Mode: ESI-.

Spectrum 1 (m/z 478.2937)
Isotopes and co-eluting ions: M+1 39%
- Big peaks [above 20% of base peak]: 253.221	281.249 [C18H33O2- loss of C5H12NO5P]	436.280 [C21H43NO6P- loss of C2H2O]
- Mid-size peaks [5-20%]: 78.964	140.012 [C2H7NO4P-]	196.038 [C5H11NO5P-]	214.044	239.243
- Small peaks [below 5%]: 242.077	282.239	282.268	375.212	437.284
Call: Fragments are those of a lysophosphatidylethanolamine. Mass fits LPE 18:1, C23H46NO7P, as [M-H]-. It comes off at 2.4 min.

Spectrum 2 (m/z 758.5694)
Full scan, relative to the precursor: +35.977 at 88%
- Big peaks [above 20% of base peak]: 281.251	742.542 [C41H77NO8P- loss of CH4]	758.568 [C42H81NO8P- precursor]
- Mid-size peaks [5-20%]: 253.221	279.233 [C18H31O2-]
Call: Ion C42H81NO8P-, likely [M-H]- of C42H82NO8P; structure open. It comes off at 2.4 min.

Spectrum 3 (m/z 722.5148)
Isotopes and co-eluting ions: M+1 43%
- Big peaks [above 20% of base peak]: 303.234 [C20H31O2-]	722.516 [C41H73NO7P- precursor]
- Mid-size peaks [5-20%]: 436.286 [C21H43NO6P-]
- Small peaks [below 5%]: 304.240	720.497
Call: Ion C41H73NO7P-, likely [M-H]- of C41H74NO7P; structure open. Likely class: Glycerophospholipids. It comes off at 2.4 min.

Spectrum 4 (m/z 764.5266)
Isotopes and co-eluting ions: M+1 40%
- Big peaks [above 20% of base peak]: 303.231 [C20H31O2-]	764.527 [C43H75NO8P- precursor]
- Mid-size peaks [5-20%]: 281.249 [C18H33O2-]	762.508
- Small peaks [below 5%]: 255.235	301.216 [C20H29O2-]	304.237	327.237	329.245	478.287	690.509
Call: Level 3: PE 18:1_20:4 | C43H76NO8P | [M-H]-. It comes off at 2.4 min.

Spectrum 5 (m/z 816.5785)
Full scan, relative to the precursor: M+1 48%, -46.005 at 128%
- Big peaks [above 20% of base peak]: 742.542
- Mid-size peaks [5-20%]: 730.556	743.537
- Small peaks [below 5%]: 253.216 [C16H29O2-]	281.246 [C18H33O2-]
Call: Ion formula C44H83NO10P-; adduct and structure open. Likely class: Glycerophospholipids. It comes off at 2.4 min.

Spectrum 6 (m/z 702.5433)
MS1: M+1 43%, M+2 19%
- Big peaks [above 20% of base peak]: 253.216 [C16H29O2-]	281.246 [C18H33O2-]	700.515	702.539 [C39H77NO7P- precursor]
- Mid-size peaks [5-20%]: 241.223	255.231 [C16H31O2-]	282.253	466.329 [C23H49NO6P-]
- Small peaks [below 5%]: 227.199 [C14H27O2-]	254.224	256.233	267.230	283.250	436.280 [C21H43NO6P-]
Call: Ion formula C39H77NO7P-; adduct and structure open. Likely class: Glycerophospholipids. It comes off at 2.4 min.

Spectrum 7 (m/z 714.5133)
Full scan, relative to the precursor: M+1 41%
- Big peaks [above 20% of base peak]: 253.219 [C16H29O2-]	714.508 [C39H73NO8P- precursor]
- Mid-size peaks [5-20%]: 279.230 [C18H31O2-]	281.246 [C18H33O2-]	478.293 [C23H45NO7P-]	712.519
- Small peaks [below 5%]: 251.201 [C16H27O2-]	254.219	255.240	267.235 [C17H31O2-]	702.543	712.492	712.560
Call: Ion formula C39H73NO8P-; adduct and structure open. Likely class: Glycerophospholipids. It comes off at 2.4 min.

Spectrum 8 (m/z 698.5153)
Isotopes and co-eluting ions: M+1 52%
- Big peaks [above 20% of base peak]: 253.219 [C16H29O2-]	279.235	698.508 [C39H73NO7P- precursor]
- Mid-size peaks [5-20%]: 281.249 [C18H33O2-]	436.277	686.531
- Small peaks [below 5%]: 254.221	255.235	444.287 [C23H43NO5P-]	462.299 [C23H45NO6P-]	686.472
Call: Ion formula C39H73NO7P-; adduct and structure open. It comes off at 2.4 min.

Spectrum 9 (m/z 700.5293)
- Big peaks [above 20% of base peak]: 281.246 [C18H33O2-]	700.530 [C39H75NO7P- precursor]
- Mid-size peaks [5-20%]: 253.214	255.233 [C16H31O2-]
- Small peaks [below 5%]: 282.251	436.280 [C21H43NO6P-]
Call: Ion formula C39H75NO7P-; adduct and structure open. Likely class: Glycerophospholipids. It comes off at 2.4 min.

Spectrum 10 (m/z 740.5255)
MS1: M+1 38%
- Big peaks [above 20% of base peak]: 279.233 [C18H31O2-]	740.521 [C41H75NO8P- precursor]
- Mid-size peaks [5-20%]: 281.246 [C18H33O2-]	305.248 [C20H33O2-]	704.559
- Small peaks [below 5%]: 241.212	253.216 [C16H29O2-]	255.231 [C16H31O2-]	256.237	277.217 [C18H29O2-]	303.229	304.235	478.293 [C23H45NO7P-]	700.533
Call: Ion formula C41H75NO8P-; adduct and structure open. Likely class: Glycerophospholipids. It comes off at 2.4 min.

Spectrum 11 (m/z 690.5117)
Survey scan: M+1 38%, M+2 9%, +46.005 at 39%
- Big peaks [above 20% of base peak]: 227.201 [C14H27O2-]	253.216 [C16H29O2-]	255.230 [C16H31O2-]	688.498	690.505
- Mid-size peaks [5-20%]: 452.278 [C21H43NO7P-]	480.308 [C23H47NO7P-]
- Small peaks [below 5%]: 256.237
Call: Ion formula C37H73NO8P-; adduct and structure open. It comes off at 2.5 min.

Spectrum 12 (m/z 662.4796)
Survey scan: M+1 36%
- Big peaks [above 20% of base peak]: 227.202 [C14H27O2-]
- Mid-size peaks [5-20%]: 255.228	452.270
Call: Ion C35H69NO8P-, likely [M-H]- of C35H70NO8P; structure open. Likely class: Glycerophospholipids. It comes off at 2.5 min.

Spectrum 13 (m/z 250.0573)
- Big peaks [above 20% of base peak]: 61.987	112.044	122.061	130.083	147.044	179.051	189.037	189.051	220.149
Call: Unassigned. It comes off at 2.5 min.

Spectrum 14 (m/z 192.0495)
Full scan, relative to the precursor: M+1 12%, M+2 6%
- Big peaks [above 20% of base peak]: 71.990	74.006 [C2H4NS- loss of C8H6O]
- Mid-size peaks [5-20%]: 117.034 [C8H5O- loss of C2H5NS]
- Small peaks [below 5%]: 42.002
Call: Ion C10H10NOS-, likely [M-H]- of C10H11NOS; structure open. Likely class: Benzene and substituted derivatives. It comes off at 2.6 min.
Chance of each structure for C10H11NOS [M-H]-: 0.20 N-ethanethioyl-2-phenylacetamide, CC(=S)NC(=O)Cc1ccccc1; 0.10 O=C(Cc1ccccc1)NC=CS (in silico); 0.70 none of these

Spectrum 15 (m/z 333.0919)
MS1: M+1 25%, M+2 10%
- Big peaks [above 20% of base peak]: 74.008 [C2H4NS-]
- Mid-size peaks [5-20%]: 71.993	192.044
Call: Neutral formula C16H18N2O4S ([M-H]-); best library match Penicillin G, SMILES CC1(C)SC2C(N=C(O)Cc3ccccc3)C(=O)N2C1C(=O)O. (Organic acids and derivatives / Carboxylic acids and derivatives). It comes off at 2.6 min.

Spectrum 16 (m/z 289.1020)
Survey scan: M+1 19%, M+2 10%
- Big peaks [above 20% of base peak]: 74.006 [C2H4NS-]
- Mid-size peaks [5-20%]: 41.997 [CNO-]	59.013 [C2H3O2-]	61.988	171.058
- Small peaks [below 5%]: 71.990	91.054 [C7H7- loss of C8H10N2O2S]	110.028 [C2H8NO2S- loss of C13H9N]	128.051 [C9H6N- loss of C6H11NO2S]	158.060 [C10H8NO- loss of C5H9NOS]	171.072	192.036	200.056	204.061
Call: Ion C15H17N2O2S-, likely [M-H]- of C15H18N2O2S; structure open. It comes off at 2.6 min.
Chance of each structure for C15H18N2O2S [M-H]-: 0.20 CC1(C)CN2C(=O)C(NC(=O)Cc3ccccc3)C2S1 (in silico); 0.03 CC1SC2C(NC(=O)Cc3ccccc3)C(=O)N2C1C; 0.77 none of these

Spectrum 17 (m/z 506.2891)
- Big peaks [above 20% of base peak]: 281.247 [C18H33O2-]
- Small peaks [below 5%]: 45.001
Call: Ion C24H45NO8P-, likely [M-H]- of C24H46NO8P; structure open. Likely class: Glycerophospholipids. It comes off at 2.8 min.
Chance of each structure for C24H46NO8P [M-H]-: 0.15 CCCCCCCCC=CCCCCCCCC(=O)OCC(COP(=O)(O)OCCN)OC=O (in silico); 0.08 CCCCCCCCC=CCCCCCCCC(=O)OC(COC=O)COP(=O)(O)OCCN (in silico); 0.77 none of these

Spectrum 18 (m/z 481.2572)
- Big peaks [above 20% of base peak]: 152.996 [C3H6O5P-]	227.035	253.219 [C16H29O2-]	255.226	256.240	283.267	284.269	481.258 [C22H42O9P- precursor]
- Mid-size peaks [5-20%]: 134.050	153.007	196.033	254.219	346.092	462.287	463.234
- Small peaks [below 5%]: 245.035 [C13H10O3P-]	282.261	345.079
Call: LPG 16:1, C22H43O9P, [M-H]-; lysophosphatidylglycerol by its class-specific fragments. It comes off at 3.0 min.

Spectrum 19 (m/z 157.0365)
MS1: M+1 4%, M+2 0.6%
- Big peaks [above 20% of base peak]: 41.998 [CNO- cyanate]	97.004 [C3HN2O2- loss of CH4N2O]
- Mid-size peaks [5-20%]: 59.024	114.034
- Small peaks [below 5%]: 71.025 [C2H3N2O- loss of C2H2N2O2]
Call: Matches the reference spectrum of Allantoin. Formula C4H6N4O3, ion [M-H]-, structure N1C(=O)NC(=O)C1NC(N)=O. It comes off at 3.0 min.

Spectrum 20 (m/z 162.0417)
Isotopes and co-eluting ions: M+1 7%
- Big peaks [above 20% of base peak]: 41.014	92.028	119.036 [C5H3N4- loss of HNCO]
- Mid-size peaks [5-20%]: 41.999	65.014 [C3HN2- loss of C3H3N3O]	67.028	97.003	120.018	162.044
Call: [M-H]- of C6H5N5O. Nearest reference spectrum Pterin, N=c1nc(O)c2nccnc2[nH]1; the fit is partial, so an isomer is as likely. It comes off at 3.0 min.

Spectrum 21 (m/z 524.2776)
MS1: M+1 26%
- Big peaks [above 20% of base peak]: 283.239	327.234 [C22H31O2- loss of C5H12NO5P]	524.276 [C27H43NO7P- precursor]
- Mid-size peaks [5-20%]: 140.012 [C2H7NO4P-]	191.182	196.040	214.050 [C12H8NO3-]	229.191	284.250	328.234	462.305
- Small peaks [below 5%]: 177.167	464.307
Call: [M-H]- of LPE 22:6, C27H44NO7P (rule-based lipid annotation). It comes off at 3.1 min.

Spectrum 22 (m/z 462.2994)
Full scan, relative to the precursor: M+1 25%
- Big peaks [above 20% of base peak]: 196.036 [C5H11NO5P-]	462.296 [C23H45NO6P- precursor]
- Mid-size peaks [5-20%]: 78.957	140.012 [C2H7NO4P-]	265.254 [C18H33O- loss of C5H12NO5P]
- Small peaks [below 5%]: 88.038	140.980	152.995 [C3H6O5P-]	195.976	227.200 [C14H27O2-]	255.231 [C16H31O2-]	266.269	401.242	402.256	419.239	450.279	450.299	452.263
Call: Ion formula C23H45NO6P-; adduct and structure open. Likely class: Glycerophospholipids. It comes off at 3.1 min.

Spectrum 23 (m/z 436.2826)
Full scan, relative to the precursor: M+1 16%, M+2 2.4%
- Big peaks [above 20% of base peak]: 78.958 [O3P-]	196.037 [C5H11NO5P-]	436.283 [C21H43NO6P- precursor]
- Mid-size peaks [5-20%]: 140.013 [C2H7NO4P-]	239.235	375.226
Call: Ion formula C21H43NO6P-; adduct and structure open. Likely class: Glycerophospholipids. It comes off at 3.1 min.

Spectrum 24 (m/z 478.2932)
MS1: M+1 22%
- Big peaks [above 20% of base peak]: 281.251
- Mid-size peaks [5-20%]: 253.217 [C16H29O2-]	282.254
- Small peaks [below 5%]: 196.037 [C5H11NO5P-]
Call: Fragments are those of a lysophosphatidylethanolamine. Mass fits LPE 18:1, C23H46NO7P, as [M-H]-. It comes off at 3.1 min.

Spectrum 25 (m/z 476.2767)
- Big peaks [above 20% of base peak]: 279.231 [C18H31O2- loss of C5H12NO5P]
- Mid-size peaks [5-20%]: 59.009	168.043 [C4H11NO4P-]	179.046	196.039	210.835	251.186	251.206	280.239	409.338	455.326	476.271
Call: [M-H]- of LPE 18:2, C23H44NO7P (rule-based lipid annotation). It comes off at 3.2 min.

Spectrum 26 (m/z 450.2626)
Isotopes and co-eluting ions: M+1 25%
- Big peaks [above 20% of base peak]: 253.216 [C16H29O2- loss of C5H12NO5P]
Call: [M-H]- of LPE 16:1, C21H42NO7P (rule-based lipid annotation). It comes off at 3.2 min.

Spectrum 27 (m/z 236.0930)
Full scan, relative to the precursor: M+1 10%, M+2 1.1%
- Big peaks [above 20% of base peak]: 88.040 [C3H6NO2- loss of C9H8O2]	91.054 [C7H7- (*Cc1ccccc1)]	103.053
- Mid-size peaks [5-20%]: 43.020 [C2H3O- loss of C10H11NO3]	44.017	147.047	164.072 [C9H10NO2- (*NC(Cc1ccccc1)C(=O)O)]
- Small peaks [below 5%]: 71.014 [C3H3O2- loss of C9H11NO2]	73.028 [C3H5O2- loss of C9H9NO2]
Call: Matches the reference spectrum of N-lactoyl-phenylalanine. Formula C12H15NO4, ion [M-H]-, structure CC(O)C(=O)NC(Cc1ccccc1)C(=O)O. (Organic acids and derivatives > Carboxylic acids and derivatives). It comes off at 3.2 min.

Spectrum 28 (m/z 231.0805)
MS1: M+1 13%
- Big peaks [above 20% of base peak]: 74.023 [C2H4NO2- loss of C7H11NOS]
- Mid-size peaks [5-20%]: 42.001	84.082 [C5H10N- loss of C4H5NO3S]	87.008 [C3H3O3- loss of C6H12N2S]	96.080	141.104 [C7H13N2O- loss of C2H2O2S]	153.104 [C8H13N2O- loss of CH2O2S]	185.094 [C8H13N2O3- loss of CH2S]
Call: Ion C9H15N2O3S-, likely [M-H]- of C9H16N2O3S; structure open. Likely class: Carboxylic acids and derivatives. It comes off at 3.2 min.
Chance of each structure for C9H16N2O3S [M-H]-: 0.09 CCCC1NC(C(=O)NCC(=O)O)CS1 (in silico); 0.05 CC(C)C1NC(C(=O)NCC(=O)O)CS1 (in silico); 0.03 CC1NC(C(=O)NCC(=O)O)C(C)(C)S1 (in silico); 0.83 none of these

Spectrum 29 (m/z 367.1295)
- Big peaks [above 20% of base peak]: 72.010 [C2H2NO2-]	74.026 [C2H4NO2-]	116.049	119.054	130.067 [C9H8N-]	136.078	158.059	158.071	163.049	176.072 [C10H10NO2- loss of C10H9NO3]	180.066 [C9H10NO3- loss of C11H9NO2]	192.065 [C10H10NO3- loss of C10H9NO2]	192.079	203.085 [C16H11- loss of C4H8N2O5]	261.083	305.128 [C19H17N2O2- loss of CH2O3]	323.145	367.132 [C20H19N2O5- precursor]
Call: Ion C20H19N2O5-, likely [M-H]- of C20H20N2O5; structure open. Likely class: Carboxylic acids and derivatives. It comes off at 3.3 min.

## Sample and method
Organism: Homo sapiens
MS platform: ABI Sciex 6600 TripleTOF
Strain: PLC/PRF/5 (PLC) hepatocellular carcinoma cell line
Genotype: wild type
Material: Cultured cells
Sample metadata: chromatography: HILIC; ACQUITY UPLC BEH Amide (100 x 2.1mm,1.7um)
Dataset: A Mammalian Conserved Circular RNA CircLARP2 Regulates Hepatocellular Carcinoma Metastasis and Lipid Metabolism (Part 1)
